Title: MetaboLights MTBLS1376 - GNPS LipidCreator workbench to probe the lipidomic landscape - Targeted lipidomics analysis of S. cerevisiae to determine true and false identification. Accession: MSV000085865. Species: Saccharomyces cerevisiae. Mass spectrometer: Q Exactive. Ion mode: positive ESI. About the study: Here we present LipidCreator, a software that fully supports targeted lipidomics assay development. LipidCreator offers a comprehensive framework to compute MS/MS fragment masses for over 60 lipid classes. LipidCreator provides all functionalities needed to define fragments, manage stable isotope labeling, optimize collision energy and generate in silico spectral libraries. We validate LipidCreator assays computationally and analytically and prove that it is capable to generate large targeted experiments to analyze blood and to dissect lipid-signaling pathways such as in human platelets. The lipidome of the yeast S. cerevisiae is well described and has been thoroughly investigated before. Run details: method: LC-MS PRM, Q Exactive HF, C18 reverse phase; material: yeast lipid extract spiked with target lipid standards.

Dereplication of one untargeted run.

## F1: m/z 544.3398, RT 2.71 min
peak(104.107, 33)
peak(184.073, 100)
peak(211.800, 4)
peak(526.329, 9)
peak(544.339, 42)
Lipid: LPC 20:4 (C28H50NO7P, [M+H]+).
Fragment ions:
104.107 = C5H14NO+
184.073 = C5H15NO4P+
526.329 = C28H49NO6P+ (loss of H2O)
544.339 = precursor

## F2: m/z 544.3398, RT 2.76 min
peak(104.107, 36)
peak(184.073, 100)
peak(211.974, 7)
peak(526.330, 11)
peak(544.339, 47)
LPC 20:4, C28H50NO7P, [M+H]+; lysophosphatidylcholine by its class-specific fragments.
Fragment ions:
104.107 = C5H14NO+
184.073 = C5H15NO4P+
526.330 = C28H49NO6P+ (loss of H2O)
544.339 = precursor

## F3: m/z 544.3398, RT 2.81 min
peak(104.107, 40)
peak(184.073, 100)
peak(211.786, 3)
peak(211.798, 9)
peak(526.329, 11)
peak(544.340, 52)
Lipid: LPC 20:4 (C28H50NO7P, [M+H]+). The chain is known only by its carbons and double bonds.
Fragment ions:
104.107 = C5H14NO+
184.073 = C5H15NO4P+
526.329 = C28H49NO6P+ (loss of H2O)
544.340 = precursor

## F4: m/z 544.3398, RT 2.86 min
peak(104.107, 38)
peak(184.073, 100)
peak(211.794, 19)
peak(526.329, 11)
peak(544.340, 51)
[M+H]+ of LPC 20:4, C28H50NO7P (rule-based lipid annotation).
Fragment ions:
104.107 = C5H14NO+
184.073 = C5H15NO4P+
526.329 = C28H49NO6P+ (loss of H2O)
544.340 = precursor

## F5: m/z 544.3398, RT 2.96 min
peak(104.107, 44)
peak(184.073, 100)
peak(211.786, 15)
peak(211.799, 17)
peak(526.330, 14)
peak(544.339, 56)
Fragments are those of a lysophosphatidylcholine. Mass fits LPC 20:4, C28H50NO7P, as [M+H]+.
Fragment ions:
104.107 = C5H14NO+
184.073 = C5H15NO4P+
526.330 = C28H49NO6P+ (loss of H2O)
544.339 = precursor

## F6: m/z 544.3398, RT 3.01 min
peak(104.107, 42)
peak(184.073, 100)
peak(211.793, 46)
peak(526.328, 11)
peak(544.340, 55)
lysophosphatidylcholine; LPC 20:4; C28H50NO7P; [M+H]+. Double-bond position and branching are not determined.
Fragment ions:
104.107 = C5H14NO+
184.073 = C5H15NO4P+
544.340 = precursor

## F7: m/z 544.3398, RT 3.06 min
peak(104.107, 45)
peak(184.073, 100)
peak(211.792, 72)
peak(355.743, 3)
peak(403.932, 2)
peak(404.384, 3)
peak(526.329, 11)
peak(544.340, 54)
[M+H]+ of LPC 20:4, C28H50NO7P (rule-based lipid annotation).
Fragment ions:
104.107 = C5H14NO+
184.073 = C5H15NO4P+
526.329 = C28H49NO6P+ (loss of H2O)
544.340 = precursor

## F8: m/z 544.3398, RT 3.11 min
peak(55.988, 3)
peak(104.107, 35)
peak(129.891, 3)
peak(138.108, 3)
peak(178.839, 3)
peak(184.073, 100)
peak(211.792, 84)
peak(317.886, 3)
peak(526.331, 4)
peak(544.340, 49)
Level 3: LPC 20:4 | C28H50NO7P | [M+H]+.
Fragment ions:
104.107 = C5H14NO+
184.073 = C5H15NO4P+
544.340 = precursor

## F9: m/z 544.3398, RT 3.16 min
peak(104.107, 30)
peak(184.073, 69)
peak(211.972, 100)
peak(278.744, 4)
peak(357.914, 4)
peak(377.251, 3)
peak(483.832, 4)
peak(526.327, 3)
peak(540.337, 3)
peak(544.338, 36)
Lipid: LPC 20:4 (C28H50NO7P, [M+H]+). Double-bond position and branching are not determined.
Fragment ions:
104.107 = C5H14NO+
184.073 = C5H15NO4P+
544.338 = precursor

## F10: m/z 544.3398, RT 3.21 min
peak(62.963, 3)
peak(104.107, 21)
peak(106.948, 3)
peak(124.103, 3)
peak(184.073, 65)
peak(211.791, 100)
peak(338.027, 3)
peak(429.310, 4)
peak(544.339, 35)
Fragments are those of a lysophosphatidylcholine. Mass fits LPC 20:4, C28H50NO7P, as [M+H]+.
Fragment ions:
104.107 = C5H14NO+
184.073 = C5H15NO4P+
544.339 = precursor

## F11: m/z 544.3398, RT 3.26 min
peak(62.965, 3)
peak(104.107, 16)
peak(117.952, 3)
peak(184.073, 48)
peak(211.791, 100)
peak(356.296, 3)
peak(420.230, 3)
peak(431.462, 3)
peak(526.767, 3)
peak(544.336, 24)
[M+H]+ of LPC 20:4, C28H50NO7P (rule-based lipid annotation). Double-bond position and branching are not determined.
Fragment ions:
104.107 = C5H14NO+
184.073 = C5H15NO4P+
544.336 = precursor

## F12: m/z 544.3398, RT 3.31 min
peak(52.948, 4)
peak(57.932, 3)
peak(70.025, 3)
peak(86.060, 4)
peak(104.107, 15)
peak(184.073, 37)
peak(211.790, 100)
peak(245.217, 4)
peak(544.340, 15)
[M+H]+ of LPC 20:4, C28H50NO7P (rule-based lipid annotation).
Fragment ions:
104.107 = C5H14NO+
184.073 = C5H15NO4P+
544.340 = precursor

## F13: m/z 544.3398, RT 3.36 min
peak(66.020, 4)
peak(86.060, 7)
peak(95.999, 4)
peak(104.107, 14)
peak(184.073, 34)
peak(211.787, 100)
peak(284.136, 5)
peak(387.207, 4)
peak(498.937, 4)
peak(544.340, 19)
Fragments are those of a lysophosphatidylcholine. Mass fits LPC 20:4, C28H50NO7P, as [M+H]+.
Fragment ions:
86.060 = C4H8NO+
104.107 = C5H14NO+
184.073 = C5H15NO4P+
544.340 = precursor

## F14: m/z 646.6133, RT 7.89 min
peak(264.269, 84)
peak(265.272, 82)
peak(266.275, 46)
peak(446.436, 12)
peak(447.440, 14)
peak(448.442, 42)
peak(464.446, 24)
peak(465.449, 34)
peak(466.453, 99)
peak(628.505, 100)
Lipid: Cer 18:1;O2/24:2 (C42H79NO3, [M+H]+).
Fragment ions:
264.269 = C18H34N+
446.436 = C30H56NO+
464.446 = C30H58NO2+ (loss of C12H22O)

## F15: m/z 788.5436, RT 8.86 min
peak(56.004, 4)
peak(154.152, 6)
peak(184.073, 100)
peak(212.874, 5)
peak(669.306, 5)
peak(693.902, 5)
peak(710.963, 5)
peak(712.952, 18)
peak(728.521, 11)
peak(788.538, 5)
Ion C42H79NO10P+, likely [M+H]+ of C42H78NO10P; structure open.
Fragment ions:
184.073 = C5H15NO4P+
788.538 = precursor

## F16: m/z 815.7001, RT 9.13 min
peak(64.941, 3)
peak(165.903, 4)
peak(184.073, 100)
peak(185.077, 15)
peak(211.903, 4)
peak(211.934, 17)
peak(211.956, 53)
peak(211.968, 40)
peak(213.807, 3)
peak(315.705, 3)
sphingomyelin; SM 42:1;O2; C47H95N2O6P; [M+H]+.
Fragment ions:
184.073 = C5H15NO4P+

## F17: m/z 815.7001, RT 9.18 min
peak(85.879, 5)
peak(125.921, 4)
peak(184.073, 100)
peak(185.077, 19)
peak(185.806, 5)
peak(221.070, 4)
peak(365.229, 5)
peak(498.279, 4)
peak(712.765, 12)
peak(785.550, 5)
SM 42:1;O2, C47H95N2O6P, [M+H]+; sphingomyelin by its class-specific fragments.
Fragment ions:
184.073 = C5H15NO4P+

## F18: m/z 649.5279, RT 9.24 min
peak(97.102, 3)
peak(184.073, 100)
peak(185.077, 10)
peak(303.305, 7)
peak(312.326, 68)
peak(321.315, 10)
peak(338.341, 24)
[M+H]+ of SM 30:0;O2, C35H73N2O6P (rule-based lipid annotation). Sum composition; the individual chains are not resolved.
Fragment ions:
184.073 = C5H15NO4P+
303.305 = C22H39+
312.326 = C20H42NO+
321.315 = C22H41O+
338.341 = C22H44NO+

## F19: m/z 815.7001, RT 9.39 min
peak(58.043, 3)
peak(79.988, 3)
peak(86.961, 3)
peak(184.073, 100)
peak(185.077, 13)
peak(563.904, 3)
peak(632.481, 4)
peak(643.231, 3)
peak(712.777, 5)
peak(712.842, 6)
SM 42:1;O2, C47H95N2O6P, [M+H]+; sphingomyelin by its class-specific fragments.
Fragment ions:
184.073 = C5H15NO4P+

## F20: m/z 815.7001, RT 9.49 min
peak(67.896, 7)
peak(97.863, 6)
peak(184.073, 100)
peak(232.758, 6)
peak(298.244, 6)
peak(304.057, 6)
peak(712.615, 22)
sphingomyelin; SM 42:1;O2; C47H95N2O6P; [M+H]+. Only the total of carbons and double bonds is known.
Fragment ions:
184.073 = C5H15NO4P+
